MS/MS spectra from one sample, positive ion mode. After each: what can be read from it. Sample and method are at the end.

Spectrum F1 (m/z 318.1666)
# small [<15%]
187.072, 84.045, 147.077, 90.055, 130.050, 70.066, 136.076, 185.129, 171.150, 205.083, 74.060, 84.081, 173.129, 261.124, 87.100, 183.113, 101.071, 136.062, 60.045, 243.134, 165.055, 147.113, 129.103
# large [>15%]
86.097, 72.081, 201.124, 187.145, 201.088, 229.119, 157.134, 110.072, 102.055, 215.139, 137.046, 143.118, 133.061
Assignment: Likely formula C13H23N3O6 ([M+H]+, ion C13H24N3O6+). (p = 0.98). RT = 0.4 min.
Peak formulas, by exact mass: 60.045 C2H6NO+ | 70.066 C4H8N+ | 72.081 C4H10N+ | 74.060 C3H8NO+ | 84.045 C4H6NO+ | 84.081 C5H10N+ | 86.097 C5H12N+ | 90.055 C3H8NO2+ | 101.071 C4H9N2O+ | 102.055 C4H8NO2+ | 110.072 C5H8N3+ | 129.103 C6H13N2O+ | 130.050 C5H8NO3+ | 133.061 C4H9N2O3+ | 136.076 C8H10NO+ | 143.118 C7H15N2O+ | 147.077 C5H11N2O3+ | 147.113 C6H15N2O2+ | 157.134 C8H17N2O+ | 165.055 C9H9O3+ | 171.150 C9H19N2O+ | 173.129 C8H17N2O2+ | 183.113 C9H15N2O2+ | 185.129 C9H17N2O2+ | 187.072 C7H11N2O4+ | 187.145 C9H19N2O2+ | 201.088 C8H13N2O4+ | 201.124 C9H17N2O3+ | 205.083 C7H13N2O5+ | 215.139 C10H19N2O3+ | 229.119 C10H17N2O4+ | 243.134 C11H19N2O4+

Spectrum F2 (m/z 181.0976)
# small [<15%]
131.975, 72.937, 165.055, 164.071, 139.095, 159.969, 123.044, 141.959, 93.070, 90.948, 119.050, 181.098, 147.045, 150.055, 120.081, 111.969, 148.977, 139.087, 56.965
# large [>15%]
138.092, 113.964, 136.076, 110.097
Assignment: The ion is C9H13N2O2+. (p = 0.92). RT = 0.7 min.
Peak formulas, by exact mass: 93.070 C7H9+ | 110.097 C7H12N+ | 119.050 C8H7O+ | 123.044 C7H7O2+ | 136.076 C8H10NO+ | 138.092 C8H12NO+ | 164.071 C9H10NO2+ | 181.098 C9H13N2O2+ precursor

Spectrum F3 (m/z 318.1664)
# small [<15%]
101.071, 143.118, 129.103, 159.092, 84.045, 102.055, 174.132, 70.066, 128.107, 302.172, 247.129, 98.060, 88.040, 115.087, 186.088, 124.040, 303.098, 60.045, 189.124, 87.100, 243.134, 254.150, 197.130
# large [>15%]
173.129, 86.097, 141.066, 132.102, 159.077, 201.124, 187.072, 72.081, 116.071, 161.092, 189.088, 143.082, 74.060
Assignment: Likely formula C13H23N3O6 ([M+H]+, ion C13H24N3O6+). (p = 0.97). RT = 0.9 min.
Peak formulas, by exact mass: 60.045 C2H6NO+ | 70.066 C4H8N+ | 72.081 C4H10N+ | 74.060 C3H8NO+ | 84.045 C4H6NO+ | 86.097 C5H12N+ | 88.040 C3H6NO2+ | 98.060 C5H8NO+ | 101.071 C4H9N2O+ | 102.055 C4H8NO2+ | 115.087 C5H11N2O+ | 116.071 C5H10NO2+ | 124.040 C6H6NO2+ | 128.107 C7H14NO+ | 129.103 C6H13N2O+ | 132.102 C6H14NO2+ | 141.066 C6H9N2O2+ | 143.082 C6H11N2O2+ | 143.118 C7H15N2O+ | 159.077 C6H11N2O3+ | 159.092 C10H11N2+ | 161.092 C6H13N2O3+ | 173.129 C8H17N2O2+ | 186.088 C7H12N3O3+ | 187.072 C7H11N2O4+ | 189.088 C7H13N2O4+ | 189.124 C8H17N2O3+ | 201.124 C9H17N2O3+ | 247.129 C10H19N2O5+

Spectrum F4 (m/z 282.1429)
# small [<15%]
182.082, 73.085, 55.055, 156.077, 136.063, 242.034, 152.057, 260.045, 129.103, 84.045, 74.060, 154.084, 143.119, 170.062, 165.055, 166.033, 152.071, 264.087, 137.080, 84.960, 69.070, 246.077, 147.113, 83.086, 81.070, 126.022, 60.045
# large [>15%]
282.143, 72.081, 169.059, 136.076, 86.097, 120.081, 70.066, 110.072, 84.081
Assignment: Likely formula C11H21N3O4 ([M+Na]+, ion C11H21N3NaO4+). Likely class: Carboxylic acids and derivatives. This ion alone may not settle the call. (p = 0.93). RT = 0.8 min.
Peak formulas, by exact mass: 55.055 C4H7+ | 70.066 C4H8N+ | 72.081 C4H10N+ | 74.060 C3H8NO+ | 84.045 C4H6NO+ | 84.081 C5H10N+ | 86.097 C5H12N+ | 110.072 C5H8N3+ | 120.081 C8H10N+ | 129.103 C6H13N2O+ | 136.063 C7H8N2O+• | 136.076 C8H10NO+ | 143.119 C7H15N2O+ | 154.084 C6H13NNaO2+ | 156.077 C6H10N3O2+ | 165.055 C9H9O3+ | 169.059 C5H10N2NaO3+ | 182.082 C9H12NO3+ | 282.143 C11H21N3NaO4+ precursor

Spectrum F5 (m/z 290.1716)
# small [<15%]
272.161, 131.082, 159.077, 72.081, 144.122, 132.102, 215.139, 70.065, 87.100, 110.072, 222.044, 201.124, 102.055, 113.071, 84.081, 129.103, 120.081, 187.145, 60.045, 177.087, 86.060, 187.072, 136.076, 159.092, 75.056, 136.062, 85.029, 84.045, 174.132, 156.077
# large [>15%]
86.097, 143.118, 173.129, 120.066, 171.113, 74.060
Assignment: Likely formula C12H23N3O5 ([M+H]+, ion C12H24N3O5+). Likely class: Carboxylic acids and derivatives. (p = 0.95). RT = 0.6 min.
Peak formulas, by exact mass: 60.045 C2H6NO+ | 70.065 C4H8N+ | 72.081 C4H10N+ | 74.060 C3H8NO+ | 84.081 C5H10N+ | 86.097 C5H12N+ | 102.055 C4H8NO2+ | 110.072 C5H8N3+ | 113.071 C5H9N2O+ | 120.066 C4H10NO3+ | 120.081 C8H10N+ | 129.103 C6H13N2O+ | 131.082 C5H11N2O2+ | 132.102 C6H14NO2+ | 143.118 C7H15N2O+ | 159.077 C6H11N2O3+ | 171.113 C8H15N2O2+ | 173.129 C8H17N2O2+ | 187.145 C9H19N2O2+ | 201.124 C9H17N2O3+ | 215.139 C10H19N2O3+ | 272.161 C12H22N3O4+
Possible structures for C12H23N3O5 [M+H]+ (probability): Leu-Ser-Ala, CC(C)CC(N)C(=O)NC(CO)C(=O)NC(C)C(=O)O, p=0.08 | Ser-Leu-Ala, CC(C)CC(NC(=O)C(N)CO)C(=O)NC(C)C(=O)O, p=0.07 | Gly-Leu-Thr, CC(C)CC(NC(=O)CN)C(=O)NC(C(=O)O)C(C)O, p=0.06 | something else, p=0.79

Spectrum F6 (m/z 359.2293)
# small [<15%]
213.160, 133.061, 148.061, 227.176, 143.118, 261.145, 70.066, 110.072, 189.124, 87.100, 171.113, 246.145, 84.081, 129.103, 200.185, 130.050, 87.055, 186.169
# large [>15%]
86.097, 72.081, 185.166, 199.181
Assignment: Likely formula C16H30N4O5 ([M+H]+, ion C16H31N4O5+). Likely class: Polypeptides. (p = 0.97). RT = 0.8 min.
Peak formulas, by exact mass: 70.066 C4H8N+ | 72.081 C4H10N+ | 86.097 C5H12N+ | 110.072 C5H8N3+ | 133.061 C4H9N2O3+ | 143.118 C7H15N2O+ | 148.061 C5H10NO4+ | 171.113 C8H15N2O2+ | 185.166 C10H21N2O+ | 189.124 C8H17N2O3+ | 199.181 C11H23N2O+ | 213.160 C11H21N2O2+ | 227.176 C12H23N2O2+ | 261.145 C11H21N2O5+

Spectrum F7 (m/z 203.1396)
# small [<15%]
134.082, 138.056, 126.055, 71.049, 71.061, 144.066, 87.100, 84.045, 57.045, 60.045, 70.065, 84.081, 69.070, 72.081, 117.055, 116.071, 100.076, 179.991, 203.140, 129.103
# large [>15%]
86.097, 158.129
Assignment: Likely formula C9H18N2O3 ([M+H]+, ion C9H19N2O3+). (p = 0.97). RT = 0.4 min.
Peak formulas, by exact mass: 57.045 C2H5N2+ | 60.045 C2H6NO+ | 70.065 C4H8N+ | 71.049 C4H7O+ | 71.061 C3H7N2+ | 84.045 C4H6NO+ | 86.097 C5H12N+ | 126.055 C6H8NO2+ | 134.082 C5H12NO3+ | 144.066 C6H10NO3+ | 203.140 C9H19N2O3+ precursor

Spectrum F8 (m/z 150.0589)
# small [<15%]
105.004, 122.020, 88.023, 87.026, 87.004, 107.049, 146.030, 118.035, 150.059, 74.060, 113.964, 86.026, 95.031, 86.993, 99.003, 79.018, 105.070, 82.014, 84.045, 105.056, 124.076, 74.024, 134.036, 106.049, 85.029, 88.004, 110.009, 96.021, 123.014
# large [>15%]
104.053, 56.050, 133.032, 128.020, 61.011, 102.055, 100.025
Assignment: Best structure, with high confidence: Methionine, CSCCC(N)C(=O)O (C5H11NO2S, [M+H]+). Likely class: Carboxylic acids and derivatives. (p = 0.96). RT = 0.9 min.
Peak formulas, by exact mass: 56.050 C3H6N+ | 61.011 C2H5S+ | 74.060 C3H8NO+ | 79.018 C5H3O+ | 84.045 C4H6NO+ | 87.026 C4H7S+ | 102.055 C4H8NO2+ | 104.053 C4H10NS+ | 133.032 C5H9O2S+ | 150.059 C5H12NO2S+ precursor
Possible structures for C5H11NO2S [M+H]+ (probability): Methionine, CSCCC(N)C(=O)O, p=0.96 | something else, p=0.04

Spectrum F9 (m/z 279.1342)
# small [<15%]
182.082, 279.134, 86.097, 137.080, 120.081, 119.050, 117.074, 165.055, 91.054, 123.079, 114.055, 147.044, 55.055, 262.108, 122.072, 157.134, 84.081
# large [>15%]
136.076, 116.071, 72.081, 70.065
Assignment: [M+H]+, C14H18N2O4, NC(Cc1ccc(O)cc1)C(=O)N1CCCC1C(=O)O, tyrosyl-proline [level 2]. RT = 0.6 min.
Peak formulas, by exact mass: 70.065 C4H8N+ pyrrolinium (proline/pyrrolidine immonium) | 72.081 C4H10N+ | 84.081 C5H10N+ | 86.097 C5H12N+ | 91.054 C7H7+ benzyl/tropylium | 114.055 C5H8NO2+ from *N1CCCC1C(=O)O | 116.071 C5H10NO2+ from *N1CCCC1C(=O)O | 119.050 C8H7O+ | 120.081 C8H10N+ phenylalanine immonium | 136.076 C8H10NO+ tyrosine immonium | 147.044 C9H7O2+ | 262.108 C14H16NO4+ | 279.134 C14H19N2O4+ precursor

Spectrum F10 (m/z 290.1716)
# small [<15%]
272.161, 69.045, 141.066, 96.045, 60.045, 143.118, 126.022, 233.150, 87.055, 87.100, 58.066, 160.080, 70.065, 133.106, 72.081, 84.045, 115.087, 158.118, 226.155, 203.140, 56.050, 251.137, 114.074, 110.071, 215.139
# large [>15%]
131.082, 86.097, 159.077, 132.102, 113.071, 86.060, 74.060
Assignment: Likely formula C12H23N3O5 ([M+H]+, ion C12H24N3O5+). Likely class: Carboxylic acids and derivatives. (p = 0.99). RT = 0.8 min.
Peak formulas, by exact mass: 58.066 C3H8N+ | 60.045 C2H6NO+ | 69.045 C3H5N2+ | 74.060 C3H8NO+ | 86.060 C4H8NO+ | 86.097 C5H12N+ | 87.055 C3H7N2O+ | 96.045 C5H6NO+ | 113.071 C5H9N2O+ | 131.082 C5H11N2O2+ | 132.102 C6H14NO2+ | 141.066 C6H9N2O2+ | 143.118 C7H15N2O+ | 159.077 C6H11N2O3+ | 233.150 C10H21N2O4+ | 272.161 C12H22N3O4+
Possible structures for C12H23N3O5 [M+H]+ (probability): Gly-Thr-Leu, CC(C)CC(NC(=O)C(NC(=O)CN)C(C)O)C(=O)O, p=0.12 | Ser-Ala-Leu, CC(C)CC(NC(=O)C(C)NC(=O)C(N)CO)C(=O)O, p=0.03 | something else, p=0.85

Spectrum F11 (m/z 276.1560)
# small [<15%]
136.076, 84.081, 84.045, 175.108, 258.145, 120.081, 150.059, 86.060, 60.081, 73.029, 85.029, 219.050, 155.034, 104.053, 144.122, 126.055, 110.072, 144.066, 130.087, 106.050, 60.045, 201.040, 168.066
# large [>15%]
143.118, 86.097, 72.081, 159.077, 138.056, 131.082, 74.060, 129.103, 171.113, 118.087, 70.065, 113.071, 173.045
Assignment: Likely formula C11H21N3O5 ([M+H]+, ion C11H22N3O5+). (p = 0.98). RT = 0.5 min.
Peak formulas, by exact mass: 60.045 C2H6NO+ | 60.081 C3H10N+ | 70.065 C4H8N+ | 72.081 C4H10N+ | 73.029 C3H5O2+ | 74.060 C3H8NO+ | 84.045 C4H6NO+ | 84.081 C5H10N+ | 85.029 C4H5O2+ | 86.060 C4H8NO+ | 86.097 C5H12N+ | 106.050 C3H8NO3+ | 110.072 C5H8N3+ | 113.071 C5H9N2O+ | 118.087 C5H12NO2+ | 120.081 C8H10N+ | 126.055 C6H8NO2+ | 129.103 C6H13N2O+ | 130.087 C6H12NO2+ | 131.082 C5H11N2O2+ | 136.076 C8H10NO+ | 138.056 C7H8NO2+ | 143.118 C7H15N2O+ | 144.066 C6H10NO3+ | 159.077 C6H11N2O3+ | 168.066 C8H10NO3+ | 171.113 C8H15N2O2+ | 173.045 C7H9O5+ | 175.108 C7H15N2O3+ | 258.145 C11H20N3O4+

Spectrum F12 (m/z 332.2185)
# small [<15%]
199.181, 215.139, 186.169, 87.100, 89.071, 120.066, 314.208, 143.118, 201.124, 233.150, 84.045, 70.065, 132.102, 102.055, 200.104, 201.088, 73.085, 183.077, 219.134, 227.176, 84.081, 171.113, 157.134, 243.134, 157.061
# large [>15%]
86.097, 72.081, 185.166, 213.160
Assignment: Likely formula C15H29N3O5 ([M+H]+, ion C15H30N3O5+). (p = 0.99). RT = 0.9 min.
Peak formulas, by exact mass: 72.081 C4H10N+ | 86.097 C5H12N+ | 89.071 C3H9N2O+ | 120.066 C4H10NO3+ | 143.118 C7H15N2O+ | 185.166 C10H21N2O+ | 199.181 C11H23N2O+ | 213.160 C11H21N2O2+ | 215.139 C10H19N2O3+ | 314.208 C15H28N3O4+
Possible structures for C15H29N3O5 [M+H]+ (probability): Leu-Val-Thr, CC(C)CC(N)C(=O)NC(C(=O)NC(C(=O)O)C(C)O)C(C)C, p=0.09 | Ile-Val-Thr, CCC(C)C(N)C(=O)NC(C(=O)NC(C(=O)O)C(C)O)C(C)C, p=0.03 | something else, p=0.88

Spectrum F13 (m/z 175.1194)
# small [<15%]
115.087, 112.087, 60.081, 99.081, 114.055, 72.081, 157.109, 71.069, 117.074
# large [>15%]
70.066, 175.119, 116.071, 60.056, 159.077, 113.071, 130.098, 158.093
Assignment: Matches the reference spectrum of Arginine. Formula C6H14N4O2, ion [M+H]+, structure N=C(N)NCCCC(N)C(=O)O. RT = 0.2 min.
Peak formulas, by exact mass: 70.066 C4H8N+ | 72.081 C4H10N+ | 112.087 C5H10N3+ | 113.071 C5H9N2O+ | 115.087 C5H11N2O+ | 116.071 C5H10NO2+ from *CCCC(N)C(=O)O | 130.098 C5H12N3O+ | 157.109 C6H13N4O+ | 158.093 C6H12N3O2+ | 175.119 C6H15N4O2+ precursor

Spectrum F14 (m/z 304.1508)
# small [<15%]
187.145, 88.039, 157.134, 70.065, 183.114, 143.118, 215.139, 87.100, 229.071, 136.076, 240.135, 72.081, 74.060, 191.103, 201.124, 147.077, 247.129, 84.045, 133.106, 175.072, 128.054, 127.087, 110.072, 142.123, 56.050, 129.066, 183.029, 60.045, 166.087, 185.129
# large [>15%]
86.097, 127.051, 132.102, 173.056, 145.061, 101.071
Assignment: Likely formula C12H21N3O6 ([M+H]+, ion C12H22N3O6+). (p = 0.98). RT = 0.7 min.
Peak formulas, by exact mass: 70.065 C4H8N+ | 72.081 C4H10N+ | 74.060 C3H8NO+ | 86.097 C5H12N+ | 88.039 C3H6NO2+ | 101.071 C4H9N2O+ | 127.051 C5H7N2O2+ | 132.102 C6H14NO2+ | 136.076 C8H10NO+ | 143.118 C7H15N2O+ | 145.061 C5H9N2O3+ | 147.077 C5H11N2O3+ | 157.134 C8H17N2O+ | 173.056 C6H9N2O4+ | 183.114 C9H15N2O2+ | 187.145 C9H19N2O2+ | 191.103 C7H15N2O4+ | 201.124 C9H17N2O3+ | 215.139 C10H19N2O3+ | 229.071 C10H13O6+ | 240.135 C11H18N3O3+ | 247.129 C10H19N2O5+
Possible structures for C12H21N3O6 [M+H]+ (probability): Gly-Asp-Leu, CC(C)CC(NC(=O)C(CC(=O)O)NC(=O)CN)C(=O)O, p=0.11 | Gly-Asp-Ile, CCC(C)C(NC(=O)C(CC(=O)O)NC(=O)CN)C(=O)O, p=0.11 | something else, p=0.78

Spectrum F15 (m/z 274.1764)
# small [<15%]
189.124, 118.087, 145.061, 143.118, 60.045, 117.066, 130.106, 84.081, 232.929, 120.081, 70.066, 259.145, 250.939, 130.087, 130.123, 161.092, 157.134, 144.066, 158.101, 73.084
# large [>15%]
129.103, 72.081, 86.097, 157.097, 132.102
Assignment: Likely formula C12H23N3O4 ([M+H]+, ion C12H24N3O4+). Likely class: Carboxylic acids and derivatives. (p = 0.99). RT = 0.9 min.
Peak formulas, by exact mass: 60.045 C2H6NO+ | 70.066 C4H8N+ | 72.081 C4H10N+ | 84.081 C5H10N+ | 86.097 C5H12N+ | 117.066 C4H9N2O2+ | 118.087 C5H12NO2+ | 120.081 C8H10N+ | 129.103 C6H13N2O+ | 132.102 C6H14NO2+ | 143.118 C7H15N2O+ | 145.061 C5H9N2O3+ | 157.097 C7H13N2O2+ | 189.124 C8H17N2O3+

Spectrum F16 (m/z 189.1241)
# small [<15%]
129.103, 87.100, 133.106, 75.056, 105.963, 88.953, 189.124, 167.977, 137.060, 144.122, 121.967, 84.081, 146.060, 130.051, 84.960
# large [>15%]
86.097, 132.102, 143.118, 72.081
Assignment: The ion is C8H17N2O3+. Likely class: Carboxylic acids and derivatives. (p = 1.00). RT = 0.7 min.
Peak formulas, by exact mass: 72.081 C4H10N+ | 75.056 C2H7N2O+ | 86.097 C5H12N+ | 129.103 C6H13N2O+ | 132.102 C6H14NO2+ | 143.118 C7H15N2O+ | 189.124 C8H17N2O3+ precursor

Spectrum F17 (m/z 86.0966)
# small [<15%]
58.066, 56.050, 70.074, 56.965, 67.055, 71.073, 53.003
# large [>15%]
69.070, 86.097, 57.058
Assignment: The ion is C5H12N+. May be an in-source fragment. (p = 1.00). RT = 0.3 min.
Peak formulas, by exact mass: 56.050 C3H6N+ | 58.066 C3H8N+ | 69.070 C5H9+ | 86.097 C5H12N+ precursor

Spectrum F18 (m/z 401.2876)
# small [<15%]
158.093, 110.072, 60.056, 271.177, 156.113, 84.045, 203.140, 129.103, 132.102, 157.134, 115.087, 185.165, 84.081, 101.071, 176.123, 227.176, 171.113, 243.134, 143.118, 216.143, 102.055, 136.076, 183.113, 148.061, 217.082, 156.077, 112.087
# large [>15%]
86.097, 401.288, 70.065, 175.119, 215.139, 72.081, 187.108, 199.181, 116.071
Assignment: [M+H]+ of C18H36N6O4: leucylisoleucylarginine, CCC(C)C(NC(=O)C(N)CC(C)C)C(=O)NC(CCCN=C(N)N)C(=O)O, or an isomer much like it. Likely class: Polypeptides. (p = 0.95). RT = 0.7 min.
Peak formulas, by exact mass: 70.065 C4H8N+ | 72.081 C4H10N+ | 84.045 C4H6NO+ | 84.081 C5H10N+ | 86.097 C5H12N+ | 101.071 C4H9N2O+ | 102.055 C4H8NO2+ | 110.072 C5H8N3+ | 112.087 C5H10N3+ | 115.087 C5H11N2O+ | 116.071 C5H10NO2+ | 129.103 C6H13N2O+ | 132.102 C6H14NO2+ | 136.076 C8H10NO+ | 143.118 C7H15N2O+ | 148.061 C5H10NO4+ | 156.077 C6H10N3O2+ | 156.113 C7H14N3O+ | 157.134 C8H17N2O+ | 158.093 C6H12N3O2+ | 171.113 C8H15N2O2+ | 175.119 C6H15N4O2+ | 183.113 C9H15N2O2+ | 185.165 C10H21N2O+ | 187.108 C8H15N2O3+ | 199.181 C11H23N2O+ | 203.140 C9H19N2O3+ | 215.139 C10H19N2O3+ | 227.176 C12H23N2O2+ | 243.134 C11H19N2O4+ | 271.177 C12H23N4O3+ | 401.288 C18H37N6O4+ precursor
Possible structures for C18H36N6O4 [M+H]+ (probability): leucylleucylarginine, CC(C)CC(N)C(=O)NC(CC(C)C)C(=O)NC(CCCN=C(N)N)C(=O)O, p=0.13 | leucylisoleucylarginine, CCC(C)C(NC(=O)C(N)CC(C)C)C(=O)NC(CCCN=C(N)N)C(=O)O, p=0.05 | something else, p=0.82

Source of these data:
Organism or sample type: Mus musculus
MS platform: Q Exactive
Run details: material: feces
Title: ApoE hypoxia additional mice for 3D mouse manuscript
